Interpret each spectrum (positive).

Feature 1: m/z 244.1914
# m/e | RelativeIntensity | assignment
72.0812 | 107 | 
81.0702 | 188 | C6H9+
86.0966 | 254 | 
95.0856 | 99 | C7H11+
100.1122 | 166 | 
107.0856 | 161 | C8H11+
109.0650 | 309 | C7H9O+
121.1013 | 219 | C9H13+
123.0807 | 298 | C8H11O+
125.0962 | 132 | C8H13O+
126.1279 | 517 | 
163.1483 | 100 | C12H19+ loss of CH7NO3
167.1068 | 104 | C10H15O2+ loss of C3H11NO
169.0861 | 620 | 
180.1749 | 241 | C12H22N+ loss of CH2O2 + H2O
208.1696 | 124 | C13H22NO+ loss of 2 H2O
226.1805 | 1000 | C13H24NO2+ loss of H2O
227.1838 | 144 | 
Assignment: Ion formula C13H26NO3+; adduct and structure open. Confidence 1.00. Retention 2.8 min.

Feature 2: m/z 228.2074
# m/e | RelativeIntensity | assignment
57.0704 | 32 | 
72.0812 | 1000 | C4H10N+
73.0845 | 42 | 
149.0599 | 31 | 
156.1386 | 418 | C9H18NO+ loss of C3H8N2
157.1420 | 46 | 
160.0761 | 20 | 
183.1494 | 452 | C10H19N2O+ loss of C2H7N
184.1528 | 50 | 
Assignment: Ion formula C12H26N3O+; adduct and structure open. Confidence 0.92. Retention 3.0 min.

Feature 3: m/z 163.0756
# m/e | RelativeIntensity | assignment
55.0549 | 23 | 
57.0705 | 90 | 
60.0813 | 21 | 
73.0288 | 29 | 
85.0286 | 42 | C4H5O2+ loss of C6H6
89.0599 | 41 | 
91.8923 | 36 | 
95.0493 | 38 | 
103.0392 | 30 | 
105.0337 | 1000 | C7H5O+ loss of C3H6O
106.0370 | 78 | 
116.0708 | 116 | 
116.9520 | 23 | 
117.0548 | 35 | 
117.0742 | 20 | 
163.0756 | 228 | C10H11O2+ (precursor)
Assignment: Ion formula C10H11O2+; adduct and structure open. Confidence 1.00. Retention 3.0 min.
Ranked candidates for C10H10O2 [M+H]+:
- 48% Benzoylacetone, CC(=O)CC(=O)c1ccccc1
- 10% Allyl benzoate, C=CCOC(=O)c1ccccc1
- 42% other

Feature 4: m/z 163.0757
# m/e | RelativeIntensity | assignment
55.0548 | 44 | C4H7+
57.0704 | 123 | 
60.0813 | 28 | 
73.0287 | 24 | 
89.0599 | 79 | 
101.0962 | 21 | 
103.0391 | 48 | 
105.0337 | 1000 | C7H5O+ loss of C3H6O
106.0369 | 62 | 
107.0704 | 26 | 
116.0709 | 65 | 
117.0547 | 34 | 
118.9677 | 20 | 
163.0756 | 266 | C10H11O2+ (precursor)
Assignment: Ion formula C10H11O2+; adduct and structure open. Confidence 1.00. Retention 2.8 min.
Ranked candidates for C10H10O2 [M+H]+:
- 48% Benzoylacetone, CC(=O)CC(=O)c1ccccc1
- 10% Allyl benzoate, C=CCOC(=O)c1ccccc1
- 42% other

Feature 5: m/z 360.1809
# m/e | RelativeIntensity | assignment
85.0286 | 45 | C4H5O2+
91.0392 | 29 | 
105.0337 | 346 | C7H5O+
106.0370 | 23 | 
127.0391 | 21 | 
145.0498 | 38 | 
163.0756 | 1000 | C10H11O2+
164.0790 | 109 | 
Assignment: Ion formula C20H26NO5+; adduct and structure open. Confidence 0.92. Retention 2.9 min.

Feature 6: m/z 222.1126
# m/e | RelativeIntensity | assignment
58.0657 | 603 | C3H8N+
60.0812 | 53 | C3H10N+
72.0811 | 133 | C4H10N+
79.0545 | 78 | C6H7+
91.0544 | 165 | C7H7+
93.0700 | 181 | C7H9+
119.0493 | 506 | C8H7O+
121.0650 | 124 | C8H9O+
135.0442 | 159 | C8H7O2+ loss of C4H9NO
137.9644 | 56 | 
149.0235 | 51 | C8H5O3+ loss of C4H11N
155.9748 | 93 | 
163.0394 | 128 | C9H7O3+ loss of C3H9N
165.0549 | 282 | C9H9O3+ loss of C3H7N
178.1229 | 452 | C11H16NO+ loss of CO2
179.1263 | 52 | 
200.9724 | 54 | 
222.1128 | 1000 | C12H16NO3+ (precursor)
Assignment: Ion formula C12H16NO3+; adduct and structure open. Confidence 1.00. Retention 3.0 min.

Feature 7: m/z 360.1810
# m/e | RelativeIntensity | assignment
85.0286 | 47 | C4H5O2+
91.0391 | 22 | 
105.0337 | 405 | C7H5O+
106.0369 | 20 | 
145.0499 | 49 | C6H9O4+
163.0756 | 1000 | C10H11O2+
164.0789 | 109 | 
Assignment: Ion formula C20H26NO5+; adduct and structure open. Confidence 0.92. Retention 3.1 min.

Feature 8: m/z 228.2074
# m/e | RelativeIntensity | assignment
57.0705 | 39 | 
67.0547 | 29 | 
72.0812 | 1000 | C4H10N+
73.0845 | 39 | 
95.0856 | 50 | C7H11+
105.0337 | 27 | 
109.0652 | 73 | C7H9O+
109.1013 | 31 | 
121.1015 | 28 | 
128.9510 | 30 | 
149.0601 | 76 | 
156.1387 | 417 | C9H18NO+ loss of C3H8N2
157.1419 | 43 | 
160.0766 | 64 | 
163.9404 | 70 | 
169.0862 | 40 | 
183.1495 | 460 | C10H19N2O+ loss of C2H7N
184.1528 | 36 | 
Assignment: Ion formula C12H26N3O+; adduct and structure open. Confidence 0.92. Retention 2.8 min.

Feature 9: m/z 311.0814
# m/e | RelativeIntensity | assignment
68.0499 | 24 | 
92.0496 | 206 | C6H6N+
108.0445 | 362 | C6H6NO+
109.0479 | 21 | 
110.0602 | 18 | C6H8NO+
127.0504 | 20 | C5H7N2O2+
154.0613 | 30 | C6H8N3O2+
155.0692 | 46 | 
156.0116 | 695 | C6H6NO2S+
156.0770 | 781 | C6H10N3O2+
157.0152 | 34 | 
157.0802 | 47 | 
173.0585 | 26 | 
218.0233 | 124 | C6H8N3O4S+ loss of C6H7N
230.0801 | 33 | 
245.1036 | 187 | C12H13N4O2+ loss of H2O2S
246.1075 | 22 | 
311.0812 | 1000 | C12H15N4O4S+ (precursor)
Assignment: Level 2: Sulfadimethoxine | C12H14N4O4S | [M+H]+ | c1cc(S(=O)(=O)Nc2cc(OC)nc(OC)n2)ccc1N Alternative with the same formula: Sulfadoxine (COc1ncnc(NS(=O)(=O)c2ccc(N)cc2)c1OC). Retention 3.0 min.

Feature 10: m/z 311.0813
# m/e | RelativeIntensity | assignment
68.0499 | 27 | 
92.0496 | 177 | C6H6N+
108.0445 | 404 | C6H6NO+
109.0479 | 21 | 
110.0602 | 28 | C6H8NO+
127.0504 | 22 | C5H7N2O2+
154.0613 | 37 | C6H8N3O2+
155.0692 | 56 | 
156.0116 | 700 | C6H6NO2S+
156.0770 | 818 | C6H10N3O2+
157.0152 | 52 | 
157.0802 | 49 | 
173.0586 | 31 | 
218.0233 | 132 | C6H8N3O4S+ loss of C6H7N
230.0802 | 35 | 
245.1036 | 191 | C12H13N4O2+ loss of H2O2S
246.1073 | 23 | 
311.0812 | 1000 | C12H15N4O4S+ (precursor)
Assignment: Neutral formula C12H14N4O4S ([M+H]+); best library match Sulfadimethoxine, SMILES c1cc(N)ccc1S(=O)(=O)Nc1cc(OC)nc(OC)n1. Alternative with the same formula: Sulfadoxine (COc1ncnc(NS(=O)(=O)c2ccc(N)cc2)c1OC). Retention 2.9 min.

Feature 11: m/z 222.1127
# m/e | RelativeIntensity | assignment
58.0657 | 550 | C3H8N+
60.0813 | 72 | C3H10N+
79.0545 | 76 | C6H7+
91.0543 | 171 | C7H7+
93.0701 | 214 | C7H9+
119.0494 | 515 | C8H7O+
121.0650 | 194 | C8H9O+
135.0442 | 140 | C8H7O2+ loss of C4H9NO
137.9645 | 62 | 
149.0235 | 62 | C8H5O3+ loss of C4H11N
155.9749 | 107 | 
156.9828 | 60 | 
163.0391 | 151 | C9H7O3+ loss of C3H9N
165.0549 | 260 | C9H9O3+ loss of C3H7N
177.9568 | 87 | 
178.1229 | 517 | C11H16NO+ loss of CO2
179.1264 | 74 | 
222.1128 | 1000 | C12H16NO3+ (precursor)
Assignment: Ion formula C12H16NO3+; adduct and structure open. Confidence 1.00. Retention 3.1 min.

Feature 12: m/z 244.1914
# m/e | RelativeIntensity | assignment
69.0702 | 87 | C5H9+
81.0701 | 226 | C6H9+
83.0858 | 143 | C6H11+
86.0967 | 195 | C5H12N+
95.0856 | 194 | C7H11+
97.1014 | 111 | C7H13+
100.1122 | 101 | C6H14N+
107.0857 | 110 | C8H11+
109.0649 | 106 | C7H9O+
121.1014 | 189 | C9H13+
126.1279 | 236 | C8H16N+
163.1483 | 201 | C12H19+ loss of CH7NO3
169.0861 | 152 | 
180.1748 | 343 | C12H22N+ loss of CH2O2 + H2O
181.1591 | 95 | C12H21O+ loss of CH5NO2
208.1695 | 160 | C13H22NO+ loss of 2 H2O
226.1805 | 1000 | C13H24NO2+ loss of H2O
227.1839 | 114 | 
Assignment: Ion C13H26NO3+, likely [M+H]+ of C13H25NO3; structure open. Confidence 0.82. Retention 3.0 min.

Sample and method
Organism or sample type: Mus musculus
Acquired on: Q Exactive
Run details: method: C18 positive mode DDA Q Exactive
Title: Maternal Infant Mouse Antibiotics
Repository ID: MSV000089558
